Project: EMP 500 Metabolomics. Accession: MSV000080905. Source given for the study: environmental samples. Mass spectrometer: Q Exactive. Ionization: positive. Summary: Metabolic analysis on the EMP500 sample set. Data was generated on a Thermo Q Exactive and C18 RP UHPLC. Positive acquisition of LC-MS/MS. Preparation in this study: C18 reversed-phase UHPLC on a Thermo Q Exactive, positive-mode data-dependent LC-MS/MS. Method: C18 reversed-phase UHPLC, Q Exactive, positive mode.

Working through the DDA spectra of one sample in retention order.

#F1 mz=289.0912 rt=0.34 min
STRONG at m/z 81.0336 [C5H5O+]	97.0284 [C5H5O2+ (C7H12O6 lost)]	109.0285 [C6H5O2+ (C6H12O6 lost)]	127.0390 [C6H7O3+ (C6H10O5 lost)].
MEDIUM at m/z 69.0338 [C4H5O+]	71.0494 [C4H7O+]	85.0285 [C4H5O2+]	99.0441 [C5H7O2+ (C7H10O6 lost)]	111.0441 [C6H7O2+ (C6H10O6 lost)]	123.0441 [C7H7O2+ (C5H10O6 lost)]	145.0495 [C6H9O4+ (C6H8O4 lost)]	223.0602 [C11H11O5+ (CH6O3 lost)]	253.0706 [C12H13O6+ (2 H2O lost)].
WEAK at m/z 95.0492	135.0441	151.0391 [C8H7O3+ (C4H10O5 lost)]	181.0497 [C9H9O4+ (C3H8O4 lost)]	199.0601 [C9H11O5+ (C3H6O3 lost)].
Interpretation: Ion formula C12H17O8+; adduct and structure open. Estimated probability 1.00.

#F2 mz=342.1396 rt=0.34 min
STRONG at m/z 85.0285 [C4H5O2+]	127.0390 [C6H7O3+]	145.0496 [C6H9O4+ (C6H15NO6 lost)].
MEDIUM at m/z 69.0338 [C4H5O+]	97.0284 [C5H5O2+]	99.0441 [C5H7O2+]	163.0602 [C6H11O5+ (C6H13NO5 lost)].
WEAK at m/z 55.0183	57.0339	73.0287	81.0336	109.0285 [C6H5O2+]	115.0390	128.0424	146.0528	223.0604.
Interpretation: Ion C12H24NO10+, likely [M+NH4]+ of C12H20O10; structure open. Estimated probability 0.99.
Candidates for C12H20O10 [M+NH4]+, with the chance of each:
  11% bis-fructose 2',1:2,1'-dianhydride, OCC1OC2(COC3(CO2)OC(CO)C(O)C3O)C(O)C1O
  10% OCC1OC(O)C(O)C(O)C1OC1OC2COC(C2O)C1O
  10% OCC1OC2OCC3(OCC(O)C(O)C3O)OC2C(O)C1O
  10% OCC1OC2OC3C(OC(CO)C(O)C3O)OC2C(O)C1O
  9% OCC1OC2OCC3(OC(CO)C(O)C3O)OC2C(O)C1O
  50% other

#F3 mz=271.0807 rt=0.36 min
STRONG at m/z 69.0338 [C4H5O+]	81.0337 [C5H5O+ (C7H10O6 lost)]	85.0285 [C4H5O2+ (C8H10O5 lost)]	97.0285 [C5H5O2+ (C7H10O5 lost)]	99.0441 [C5H7O2+ (C7H8O5 lost)]	109.0285 [C6H5O2+ (C6H10O5 lost)]	111.0441 [C6H7O2+ (C6H8O5 lost)]	127.0390 [C6H7O3+ (C6H8O4 lost)]	181.0495 [C9H9O4+ (C3H6O3 lost)]	241.0706 [C11H13O6+ (CH2O lost)]	271.0814 [C12H15O7+ (precursor)].
MEDIUM at m/z 123.0442 [C7H7O2+ (C5H8O5 lost)]	125.0234 [C6H5O3+ (C6H10O4 lost)]	135.0441 [C8H7O2+ (C4H8O5 lost)]	151.0390 [C8H7O3+ (C4H8O4 lost)]	163.0390 [C9H7O3+ (C3H8O4 lost)]	193.0496 [C10H9O4+ (C2H6O3 lost)]	223.0601 [C11H11O5+ (CH4O2 lost)].
Interpretation: Ion formula C12H15O7+; adduct and structure open. Estimated probability 0.99.

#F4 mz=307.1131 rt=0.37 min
STRONG at m/z 132.0655 [C5H10NO3+ (C6H9NO5 lost)]	146.0812 [C6H12NO3+ (C5H7NO5 lost)]	160.0605 [C6H10NO4+ (C5H9NO4 lost)]	174.0761 [C7H12NO4+ (C4H7NO4 lost)].
MEDIUM at m/z 74.0603 [C3H8NO+]	85.0285 [C4H5O2+]	86.0601 [C4H8NO+]	88.0394 [C3H6NO2+]	97.0284 [C5H5O2+]	102.0550 [C4H8NO2+]	114.0550 [C5H8NO2+ (C6H11NO6 lost)]	127.0390 [C6H7O3+ (C5H12N2O5 lost)]	128.0706 [C6H10NO2+ (C5H9NO6 lost)]	307.1129 [C11H19N2O8+ (precursor)].
WEAK at m/z 59.0496 [C3H7O+]	99.0440	109.0285 [C6H5O2+ (C5H14N2O6 lost)]	175.0797.
Interpretation: Ion C11H19N2O8+, likely [M+H]+ of C11H18N2O8; structure open. Class: Carboxylic acids and derivatives. Estimated probability 0.99.
Candidates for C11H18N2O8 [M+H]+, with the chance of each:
  14% CC(C(=O)O)N(CCN(CC(=O)O)CC(=O)O)CC(=O)O
  4% COC(=O)CN(CCN(CC(=O)O)CC(=O)O)CC(=O)O (in silico)
  3% CC(CN(CC(=O)O)CC(=O)O)N(CC(=O)O)CC(=O)O
  79% other

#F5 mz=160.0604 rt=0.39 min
STRONG at m/z 86.0601 [C4H8NO+ (C2H2O3 lost)]	88.0394 [C3H6NO2+ (C3H4O2 lost)]	114.0550 [C5H8NO2+ (CH2O2 lost)]	132.0656 [C5H10NO3+ (CO lost)]	160.0606 [C6H10NO4+ (precursor)].
MEDIUM at m/z 56.0500 [C3H6N+ (C3H4O4 lost)]	57.0340 [C3H5O+ (C3H5NO3 lost)]	60.0449 [C2H6NO+ (C4H4O3 lost)]	69.0338 [C4H5O+ (C2H5NO3 lost)]	74.0603 [C3H8NO+ (C3H2O3 lost)]	85.0285 [C4H5O2+ (C2H5NO2 lost)]	97.0284 [C5H5O2+ (CH5NO2 lost)]	99.0441 [C5H7O2+ (CH3NO2 lost)]	102.0550 [C4H8NO2+ (C2H2O2 lost)]	113.0234 [C5H5O3+ (CH5NO lost)]	113.9637	127.0367	129.0659.
Interpretation: Ion formula C6H10NO4+; adduct and structure open. Possibly formed in the source. Estimated probability 0.98.

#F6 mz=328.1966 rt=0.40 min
STRONG at m/z 162.1126 [C7H16NO3+ (C6H14O5 lost)].
MEDIUM at m/z 89.0598 [C4H9O2+]	100.0757 [C5H10NO+]	133.0860	310.1855 [C13H28NO7+ (H2O lost)].
WEAK at m/z 58.0656 [C3H8N+]	73.0287	148.0968	163.1161	283.1748.
Interpretation: Tentative composition C13H30NO8+. Estimated probability 0.51.

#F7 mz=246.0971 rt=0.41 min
STRONG at m/z 124.0393 [C6H6NO2+ (C4H10O4 lost)]	132.0656 [C5H10NO3+ (C5H6O3 lost)]	228.0868 [C10H14NO5+ (H2O lost)]	246.0971 [C10H16NO6+ (precursor)].
MEDIUM at m/z 57.0340 [C3H5O+ (C7H11NO5 lost)]	96.0444 [C5H6NO+ (C5H10O5 lost)]	104.0706 [C4H10NO2+ (C6H6O4 lost)]	142.0500 [C6H8NO3+ (C4H8O3 lost)]	154.0499 [C7H8NO3+ (C3H8O3 lost)]	160.0605 [C6H10NO4+ (C4H6O2 lost)].
WEAK at m/z 56.0499 [C3H6N+ (C7H10O6 lost)]	85.0285	102.0914 [C5H12NO+ (C5H4O5 lost)]	109.0284	114.0550	133.0693	136.0394	174.1128.
Interpretation: Ion formula C10H16NO6+; adduct and structure open. Estimated probability 0.99.

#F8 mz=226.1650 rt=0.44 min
STRONG at m/z 87.0441 [C4H7O2+ (C5H17NO3 lost)]	89.0598 [C4H9O2+ (C5H15NO3 lost)]	103.0390 [C4H7O3+ (C5H17NO2 lost)]	163.0966 [C7H15O4+ (C2H9NO lost)]	191.0914.
MEDIUM at m/z 59.0496 [C3H7O+ (C6H17NO4 lost)]	77.0600 [C3H9O2+ (C6H15NO3 lost)]	103.0755 [C5H11O2+ (C4H13NO3 lost)]	107.0703 [C4H11O3+ (C5H13NO2 lost)]	131.0704 [C6H11O3+ (C3H13NO2 lost)]	133.0860	145.0859 [C7H13O3+ (C2H11NO2 lost)]	147.0652	209.1019.
WEAK at m/z 57.0340	149.0602	167.0699	177.0547.
Interpretation: Ion C9H24NO5+, likely [M+NH4]+ of C9H20O5; structure open. Estimated probability 0.95.
Candidates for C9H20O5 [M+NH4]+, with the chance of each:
  27% COCCOCCOCCOCCO
  14% 1,1-dimethoxy-2-[2-(2-methoxyethoxy)ethoxy]ethane, COCCOCCOCC(OC)OC
  3% 3-[2-[2-(2-hydroxyethoxy)ethoxy]ethoxy]propan-1-ol, OCCCOCCOCCOCCO (in silico)
  56% other
